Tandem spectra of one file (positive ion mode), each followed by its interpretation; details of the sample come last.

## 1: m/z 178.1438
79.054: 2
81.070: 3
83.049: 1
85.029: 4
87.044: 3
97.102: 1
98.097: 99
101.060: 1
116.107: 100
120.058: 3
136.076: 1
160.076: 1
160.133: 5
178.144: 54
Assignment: Ion formula C8H20NO3+; adduct and structure open. Confidence 1.00. tR 0.9 min.
Fragment ions: 85.029 = C4H5O2+ (C4H15NO lost); 98.097 = C6H12N+ (C2H8O3 lost); 116.107 = C6H14NO+ (C2H6O2 lost); 160.133 = C8H18NO2+ (H2O lost); 178.144 = C8H20NO3+ (precursor)

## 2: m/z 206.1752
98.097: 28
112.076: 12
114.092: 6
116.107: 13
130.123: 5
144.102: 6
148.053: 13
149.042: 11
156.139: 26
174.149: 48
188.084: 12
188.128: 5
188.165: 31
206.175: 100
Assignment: Ion formula C10H24NO3+; adduct and structure open. Confidence 1.00. tR 1.0 min.
Fragment ions: 98.097 = C6H12N+; 112.076 = C6H10NO+ (C4H14O2 lost); 116.107 = C6H14NO+ (C4H10O2 lost); 130.123 = C7H16NO+ (C3H8O2 lost); 144.102 = C7H14NO2+ (C3H10O lost); 156.139 = C9H18NO+ (CH6O2 lost); 174.149 = C9H20NO2+ (CH4O lost); 188.165 = C10H22NO2+ (H2O lost); 206.175 = C10H24NO3+ (precursor)

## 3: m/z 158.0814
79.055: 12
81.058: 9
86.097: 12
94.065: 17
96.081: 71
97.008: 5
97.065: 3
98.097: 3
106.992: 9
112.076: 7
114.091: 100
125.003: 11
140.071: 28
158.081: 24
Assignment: Ion formula C7H12NO3+; adduct and structure open. Confidence 1.00. tR 2.0 min.
Fragment ions: 79.055 = C6H7+ (CH5NO3 lost); 86.097 = C5H12N+ (C2O3 lost); 94.065 = C6H8N+ (CH2O2 + H2O lost); 96.081 = C6H10N+ (CH2O3 lost); 112.076 = C6H10NO+ (CH2O2 lost); 114.091 = C6H12NO+ (CO2 lost); 140.071 = C7H10NO2+ (H2O lost); 158.081 = C7H12NO3+ (precursor)

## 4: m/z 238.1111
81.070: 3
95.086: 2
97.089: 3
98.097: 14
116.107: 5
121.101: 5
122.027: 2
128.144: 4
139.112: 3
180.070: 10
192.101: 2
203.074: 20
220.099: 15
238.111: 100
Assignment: Ion formula C9H20NO4S+; adduct and structure open. Confidence 0.91. tR 2.1 min.
Fragment ions: 81.070 = C6H9+; 95.086 = C7H11+; 98.097 = C6H12N+; 116.107 = C6H14NO+; 122.027 = C3H8NO2S+; 128.144 = C8H18N+; 139.112 = C9H15O+ (H5NO3S lost); 180.070 = C6H14NO3S+ (C3H6O lost); 203.074 = C9H15O3S+ (H2O + NH3 lost); 238.111 = C9H20NO4S+ (precursor)

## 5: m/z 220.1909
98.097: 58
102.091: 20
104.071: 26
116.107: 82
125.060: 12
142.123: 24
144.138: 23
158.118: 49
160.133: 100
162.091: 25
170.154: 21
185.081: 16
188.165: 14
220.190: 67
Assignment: Ion formula C11H26NO3+; adduct and structure open. Confidence 0.94. tR 2.2 min.
Fragment ions: 98.097 = C6H12N+; 102.091 = C5H12NO+; 104.071 = C4H10NO2+; 116.107 = C6H14NO+; 142.123 = C8H16NO+ (C3H10O2 lost); 144.138 = C8H18NO+ (C3H8O2 lost); 158.118 = C8H16NO2+ (C3H10O lost); 160.133 = C8H18NO2+ (C3H8O lost); 170.154 = C10H20NO+ (CH6O2 lost); 188.165 = C10H22NO2+ (CH4O lost); 220.190 = C11H26NO3+ (precursor)

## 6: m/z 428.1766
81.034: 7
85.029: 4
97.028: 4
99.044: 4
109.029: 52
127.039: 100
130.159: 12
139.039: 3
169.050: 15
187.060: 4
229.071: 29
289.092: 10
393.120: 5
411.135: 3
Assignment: Ion C16H30NO12+, likely [M+NH4]+ of C16H26O12; structure open. Confidence 1.00. tR 2.5 min.
Fragment ions: 81.034 = C5H5O+; 97.028 = C5H5O2+; 99.044 = C5H7O2+; 109.029 = C6H5O2+; 127.039 = C6H7O3+; 169.050 = C8H9O4+; 187.060 = C8H11O5+; 229.071 = C10H13O6+
Candidates for C16H26O12 [M+NH4]+, with the chance of each: CC(=O)OCC1OC(OCC(O)C(O)CO)C(OC(C)=O)C(OC(C)=O)C1O (0.10); CC(=O)OCC1OC(OCC(O)C(O)CO)C(O)C(OC(C)=O)C1OC(C)=O (in silico) (0.05); none of these (0.85)

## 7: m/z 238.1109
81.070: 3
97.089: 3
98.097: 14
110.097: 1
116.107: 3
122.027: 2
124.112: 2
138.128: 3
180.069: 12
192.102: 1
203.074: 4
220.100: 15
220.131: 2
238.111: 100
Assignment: Ion formula C9H20NO4S+; adduct and structure open. Confidence 0.91. tR 2.7 min.
Fragment ions: 81.070 = C6H9+; 98.097 = C6H12N+; 110.097 = C7H12N+; 116.107 = C6H14NO+; 122.027 = C3H8NO2S+; 124.112 = C8H14N+; 138.128 = C9H16N+ (H4O4S lost); 180.069 = C6H14NO3S+ (C3H6O lost); 203.074 = C9H15O3S+ (H2O + NH3 lost); 220.100 = C9H18NO3S+ (H2O lost); 238.111 = C9H20NO4S+ (precursor)

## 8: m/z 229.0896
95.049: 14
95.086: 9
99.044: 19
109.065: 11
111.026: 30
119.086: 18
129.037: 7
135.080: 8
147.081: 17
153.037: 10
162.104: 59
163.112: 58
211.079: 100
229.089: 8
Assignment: Ion C11H17O3S+, likely [M+H]+ of C11H16O3S; structure open. Confidence 0.92. tR 3.5 min.
Fragment ions: 95.049 = C6H7O+; 95.086 = C7H11+; 99.044 = C5H7O2+; 109.065 = C7H9O+; 111.026 = C6H7S+; 119.086 = C9H11+; 129.037 = C6H9OS+; 135.080 = C9H11O+ (C2H6O2S lost); 147.081 = C10H11O+ (CH6O2S lost); 153.037 = C8H9OS+ (C3H8O2 lost); 162.104 = C11H14O+•; 163.112 = C11H15O+ (H2O2S lost); 211.079 = C11H15O2S+ (H2O lost); 229.089 = C11H17O3S+ (precursor)

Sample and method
Source given for the study: environmental samples
Acquired on: Q Exactive
Study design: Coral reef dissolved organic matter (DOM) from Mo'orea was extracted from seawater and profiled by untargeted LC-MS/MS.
Setting: coral reef, Mo'orea
Material: seawater DOM (PPL extract)
Method: Q Exactive LC-MS/MS, PPL extract
Study: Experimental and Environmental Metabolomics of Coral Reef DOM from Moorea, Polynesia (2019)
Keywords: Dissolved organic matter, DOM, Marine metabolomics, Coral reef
